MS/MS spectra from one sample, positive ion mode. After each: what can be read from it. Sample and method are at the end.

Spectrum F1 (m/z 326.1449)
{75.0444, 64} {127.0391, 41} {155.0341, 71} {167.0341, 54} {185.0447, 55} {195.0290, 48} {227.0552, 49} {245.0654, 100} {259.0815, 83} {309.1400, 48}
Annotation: Ion formula C12H24NO9+; adduct and structure open. Eluted at 201 s.
Peak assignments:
75.0444 C3H7O2+
127.0391 C6H7O3+
155.0341 C7H7O4+
167.0341 C8H7O4+
195.0290 C9H7O5+
227.0552 C10H11O6+ loss of C2H13NO3
245.0654 C10H13O7+ loss of C2H11NO2
259.0815 C11H15O7+ loss of CH9NO2

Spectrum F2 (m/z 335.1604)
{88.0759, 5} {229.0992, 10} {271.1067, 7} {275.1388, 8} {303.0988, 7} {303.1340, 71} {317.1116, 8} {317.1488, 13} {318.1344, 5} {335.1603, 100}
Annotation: Ion formula C17H23N2O5+; adduct and structure open. Eluted at 216 s.
Peak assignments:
88.0759 C4H10NO+
275.1388 C15H19N2O3+ loss of C2H4O2
303.1340 C16H19N2O4+ loss of CH4O
318.1344 C17H20NO5+ loss of NH3
335.1603 C17H23N2O5+ precursor

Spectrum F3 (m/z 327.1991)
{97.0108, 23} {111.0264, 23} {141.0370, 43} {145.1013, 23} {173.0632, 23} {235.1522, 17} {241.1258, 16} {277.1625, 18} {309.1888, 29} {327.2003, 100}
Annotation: Ion formula C18H31O3S+; adduct and structure open. Eluted at 297 s.
Peak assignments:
97.0108 C5H5S+
111.0264 C6H7S+
141.0370 C7H9OS+
145.1013 C11H13+
173.0632 C8H13O2S+
235.1522 C15H23S+ loss of C3H8O3
241.1258 C13H21O2S+ loss of C5H10O
277.1625 C17H25OS+ loss of CH6O2
309.1888 C18H29O2S+ loss of H2O
327.2003 C18H31O3S+ precursor

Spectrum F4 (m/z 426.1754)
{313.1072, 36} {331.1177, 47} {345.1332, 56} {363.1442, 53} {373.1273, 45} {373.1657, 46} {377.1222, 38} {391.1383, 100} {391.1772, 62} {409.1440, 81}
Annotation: Ion C20H28NO9+, likely [M+NH4]+ of C20H24O9; structure open. Eluted at 309 s.
Peak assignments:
313.1072 C18H17O5+
331.1177 C18H19O6+ loss of C2H9NO3
345.1332 C19H21O6+ loss of CH7NO3
363.1442 C19H23O7+ loss of CH5NO2
391.1383 C20H23O8+ loss of H2O + NH3

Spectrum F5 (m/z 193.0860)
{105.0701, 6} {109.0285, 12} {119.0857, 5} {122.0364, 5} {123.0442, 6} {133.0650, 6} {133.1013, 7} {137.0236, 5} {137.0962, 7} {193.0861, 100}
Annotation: Ion formula C11H13O3+; adduct and structure open. Eluted at 373 s.
Peak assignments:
105.0701 C8H9+ loss of C3H4O3
109.0285 C6H5O2+ loss of C5H8O
119.0857 C9H11+ loss of C2H2O3
122.0364 C7H6O2+•
123.0442 C7H7O2+ loss of C4H6O
133.0650 C9H9O+ loss of C2H4O2
137.0236 C7H5O3+ loss of C4H8
137.0962 C9H13O+ loss of C2O2
193.0861 C11H13O3+ precursor

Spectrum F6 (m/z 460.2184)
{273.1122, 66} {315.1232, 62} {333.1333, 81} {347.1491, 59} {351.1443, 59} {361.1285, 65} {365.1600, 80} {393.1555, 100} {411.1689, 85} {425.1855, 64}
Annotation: Ion C21H34NO10+, likely [M+NH4]+ of C21H30O10; structure open. Eluted at 414 s.
Peak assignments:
315.1232 C18H19O5+
333.1333 C18H21O6+
347.1491 C19H23O6+
351.1443 C18H23O7+
361.1285 C19H21O7+ loss of C2H13NO3
365.1600 C19H25O7+ loss of C2H9NO3
393.1555 C20H25O8+ loss of CH9NO2

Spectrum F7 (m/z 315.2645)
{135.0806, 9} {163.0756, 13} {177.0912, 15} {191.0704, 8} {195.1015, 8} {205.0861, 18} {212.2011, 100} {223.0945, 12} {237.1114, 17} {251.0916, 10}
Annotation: Ion formula C17H35N2O3+; adduct and structure open. Eluted at 415 s.
Peak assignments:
135.0806 C9H11O+
163.0756 C10H11O2+
212.2011 C13H26NO+
Structure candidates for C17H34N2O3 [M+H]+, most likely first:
2-[3-(decanoylamino)propyl-dimethylazaniumyl]acetate, CCCCCCCCCC(=O)NCCC[N+](C)(C)CC(=O)[O-] 0.14
something else 0.86

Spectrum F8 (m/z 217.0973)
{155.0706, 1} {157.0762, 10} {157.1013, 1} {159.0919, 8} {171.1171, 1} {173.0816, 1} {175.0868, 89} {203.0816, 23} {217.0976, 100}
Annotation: Ion C12H13N2O2+, likely [M+H]+ of C12H12N2O2; structure open. Class: Diazanaphthalenes. Eluted at 443 s.
Peak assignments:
157.0762 C10H9N2+ loss of C2H4O2
159.0919 C10H11N2+ loss of C2H2O2
175.0868 C10H11N2O+ loss of C2H2O
203.0816 C11H11N2O2+ loss of CH2
217.0976 C12H13N2O2+ precursor

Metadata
Source given for the study: Ocean Environmental Samples
Acquired on: Q Exactive
Study design: Environmental ocean samples from a plumes and blooms study were profiled by untargeted LC-MS on a Q Exactive. Domoic acid and related standards are included as reference compounds.
Sample: method: Q Exactive LC-MS
Study: 220420 PlumesBlooms EnvMetabOrbi
